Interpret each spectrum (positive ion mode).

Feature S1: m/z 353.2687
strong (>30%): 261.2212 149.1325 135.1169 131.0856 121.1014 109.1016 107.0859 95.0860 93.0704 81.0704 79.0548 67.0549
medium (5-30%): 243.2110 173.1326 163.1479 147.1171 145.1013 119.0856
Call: [M+H]+ of MG 18:3, C21H36O4; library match, given at the level the spectrum supports. Double-bond position and branching are not determined. Eluted at 5.4 min.
Peak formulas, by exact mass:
67.0549 C5H7+
79.0548 C6H7+
81.0704 C6H9+
93.0704 C7H9+
95.0860 C7H11+
107.0859 C8H11+
109.1016 C8H13+
119.0856 C9H11+
131.0856 C10H11+
135.1169 C10H15+
145.1013 C11H13+
147.1171 C11H15+
149.1325 C11H17+
163.1479 C12H19+
173.1326 C13H17+
243.2110 C18H27+
261.2212 C18H29O+ (C3H8O3 lost)

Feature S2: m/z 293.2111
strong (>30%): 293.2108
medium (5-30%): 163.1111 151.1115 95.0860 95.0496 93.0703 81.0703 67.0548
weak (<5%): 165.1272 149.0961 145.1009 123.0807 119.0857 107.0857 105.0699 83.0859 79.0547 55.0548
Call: C18H30O4, seen as [M+H-H2O]+: FA 18:3;O2. The places of the oxygens and of any double bond are not determined. Compound class: fatty acid. Eluted at 5.3 min.
Peak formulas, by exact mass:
55.0548 C4H7+
67.0548 C5H7+
79.0547 C6H7+
81.0703 C6H9+
83.0859 C6H11+
93.0703 C7H9+
95.0496 C6H7O+
95.0860 C7H11+
105.0699 C8H9+
107.0857 C8H11+
119.0857 C9H11+
123.0807 C8H11O+
145.1009 C11H13+
149.0961 C10H13O+
163.1111 C11H15O+
165.1272 C11H17O+
293.2108 precursor

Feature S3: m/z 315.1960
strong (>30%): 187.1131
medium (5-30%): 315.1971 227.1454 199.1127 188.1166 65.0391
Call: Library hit: 1,4a-dimethyl-9-oxo-7-propan-2-yl-3,4,10,10a-tetrahydro-2H-phenanthrene-1-carboxylic acid; C20H26O3; [M+H]+; O=C(O)C1(C)CCCC2(C)c3ccc(C(C)C)cc3C(=O)CC12. No standard was run, so an isomer is possible. Compound class: Prenol lipids. Eluted at 5.5 min.
Peak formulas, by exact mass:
199.1127 C14H15O+
315.1971 precursor

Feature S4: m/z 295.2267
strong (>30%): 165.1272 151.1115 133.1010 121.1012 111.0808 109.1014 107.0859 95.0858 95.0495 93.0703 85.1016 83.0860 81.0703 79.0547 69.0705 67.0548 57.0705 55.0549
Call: Lipid FA 18:3;O (C18H30O3, [M+H]+), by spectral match. Belongs to fatty acid. Eluted at 5.3 min.
Peak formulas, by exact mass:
55.0549 C4H7+
57.0705 C4H9+
67.0548 C5H7+
69.0705 C5H9+
79.0547 C6H7+
81.0703 C6H9+
83.0860 C6H11+
85.1016 C6H13+
93.0703 C7H9+
95.0495 C6H7O+
95.0858 C7H11+
107.0859 C8H11+
109.1014 C8H13+
133.1010 C10H13+
151.1115 C10H15O+
165.1272 C11H17O+

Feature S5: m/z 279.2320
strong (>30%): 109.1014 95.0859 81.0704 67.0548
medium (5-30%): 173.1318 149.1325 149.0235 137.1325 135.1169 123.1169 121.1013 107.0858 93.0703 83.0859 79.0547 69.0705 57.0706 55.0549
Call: [M+H-H2O]+ of FA 18:2;O, C18H32O3; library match, given at the level the spectrum supports. Only the carbons, unsaturation and extra oxygens of the chain are known. Eluted at 5.5 min.
Peak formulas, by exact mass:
55.0549 C4H7+
57.0706 C4H9+
67.0548 C5H7+
69.0705 C5H9+
79.0547 C6H7+
81.0704 C6H9+
83.0859 C6H11+
93.0703 C7H9+
95.0859 C7H11+
107.0858 C8H11+
109.1014 C8H13+
123.1169 C9H15+
135.1169 C10H15+
137.1325 C10H17+
149.1325 C11H17+

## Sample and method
Source: Euphorbiaceae
Instrument: Q-Exactive Plus
Preparation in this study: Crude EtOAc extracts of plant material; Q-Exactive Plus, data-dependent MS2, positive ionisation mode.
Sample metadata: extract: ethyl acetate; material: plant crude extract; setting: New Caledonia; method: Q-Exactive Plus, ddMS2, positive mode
Project: New Caledonian Euphorbiaceae part1
